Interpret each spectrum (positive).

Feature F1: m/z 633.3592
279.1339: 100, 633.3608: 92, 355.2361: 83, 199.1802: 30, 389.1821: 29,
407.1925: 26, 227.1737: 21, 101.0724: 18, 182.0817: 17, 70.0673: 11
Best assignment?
C31H49N6O8+; most likely C31H48N6O8 as [M+H]+. No structure assigned. Confidence 1.00. Elutes at 11.1 min.
Assigned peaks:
633.3608 = C31H49N6O8+ precursor
407.1925 = C19H27N4O6+
389.1821 = C19H25N4O5+
279.1339 = C14H19N2O4+
199.1802 = C11H23N2O+
182.0817 = C9H12NO3+

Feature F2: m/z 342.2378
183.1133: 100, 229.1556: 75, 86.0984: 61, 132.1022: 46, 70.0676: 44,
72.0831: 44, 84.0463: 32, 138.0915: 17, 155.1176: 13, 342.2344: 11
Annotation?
C17H32N3O4+; most likely C17H31N3O4 as [M+H]+. No structure assigned. Confidence 0.99. Elutes at 11.1 min.
Assigned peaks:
229.1556 = C11H21N2O3+
183.1133 = C9H15N2O2+
155.1176 = C8H15N2O+
138.0915 = C8H12NO+
132.1022 = C6H14NO2+

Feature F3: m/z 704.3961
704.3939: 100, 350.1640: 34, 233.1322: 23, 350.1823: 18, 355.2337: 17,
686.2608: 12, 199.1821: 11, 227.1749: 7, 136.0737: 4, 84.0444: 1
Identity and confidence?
No annotation. Elutes at 11.1 min.

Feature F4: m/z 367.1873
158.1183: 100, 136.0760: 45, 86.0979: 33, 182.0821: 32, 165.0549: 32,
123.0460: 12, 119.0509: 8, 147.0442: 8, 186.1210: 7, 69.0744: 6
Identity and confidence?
C18H27N2O6+; most likely C18H26N2O6 as [M+H]+. No structure assigned. Confidence 0.96. Elutes at 11.3 min.
Assigned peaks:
182.0821 = C9H12NO3+
165.0549 = C9H9O3+
158.1183 = C8H16NO2+
147.0442 = C9H7O2+
136.0760 = C8H10NO+
Ranked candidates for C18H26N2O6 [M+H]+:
CCC(C)C(NC(=O)C(C)O)C(=O)NC(Cc1ccc(O)cc1)C(=O)O (in silico) (0.08)
CC(C)CC(NC(=O)C(C)O)C(=O)NC(Cc1ccc(O)cc1)C(=O)O (in silico) (0.04)
none of these (0.88)

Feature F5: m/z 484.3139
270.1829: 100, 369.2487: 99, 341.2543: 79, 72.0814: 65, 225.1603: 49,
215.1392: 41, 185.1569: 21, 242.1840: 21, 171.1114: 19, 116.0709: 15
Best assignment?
C23H42N5O6+; most likely C23H41N5O6 as [M+H]+. No structure assigned. Confidence 0.93. Elutes at 11.3 min.
Assigned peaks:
369.2487 = C18H33N4O4+
341.2543 = C17H33N4O3+
225.1603 = C12H21N2O2+
215.1392 = C10H19N2O3+
116.0709 = C5H10NO2+
72.0814 = C4H10N+

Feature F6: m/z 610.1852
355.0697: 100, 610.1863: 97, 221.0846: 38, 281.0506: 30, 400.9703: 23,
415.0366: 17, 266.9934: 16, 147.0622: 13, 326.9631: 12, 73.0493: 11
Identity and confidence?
Not annotated. Elutes at 11.3 min.

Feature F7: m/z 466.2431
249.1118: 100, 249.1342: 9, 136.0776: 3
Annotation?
Ion formula C24H36NO8+; adduct and structure open. Confidence 0.92. Elutes at 11.3 min.
Assigned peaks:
249.1342 = C11H21O6+
249.1118 = C14H17O4+
Ranked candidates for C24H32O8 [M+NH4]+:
C=C1C(=O)OC2C(O)CC3C(OC(=O)C(C)=CC)CC(OC(=O)C(C)=CC)C3(C)C(O)C12 (0.28)
none of these (0.72)

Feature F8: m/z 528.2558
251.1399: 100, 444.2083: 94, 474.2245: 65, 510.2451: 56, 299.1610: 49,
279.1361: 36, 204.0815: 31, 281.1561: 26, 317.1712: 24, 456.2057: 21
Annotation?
C24H38N3O10+; most likely C24H37N3O10 as [M+H]+. No structure assigned. Confidence 0.95. Elutes at 11.3 min.
Assigned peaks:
510.2451 = C24H36N3O9+ loss of H2O
474.2245 = C24H32N3O7+ loss of 3 H2O
317.1712 = C14H25N2O6+
299.1610 = C14H23N2O5+
279.1361 = C17H17N3O+•
251.1399 = C13H19N2O3+
204.0815 = C15H10N+

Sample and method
Source given for the study: vinegar
Instrument: Agilent 5977B,  TripleTOF5600
Material: commercial vinegar
Title: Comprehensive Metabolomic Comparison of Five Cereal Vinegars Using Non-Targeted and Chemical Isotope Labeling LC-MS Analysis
Keywords: GC-MS, LC-MS
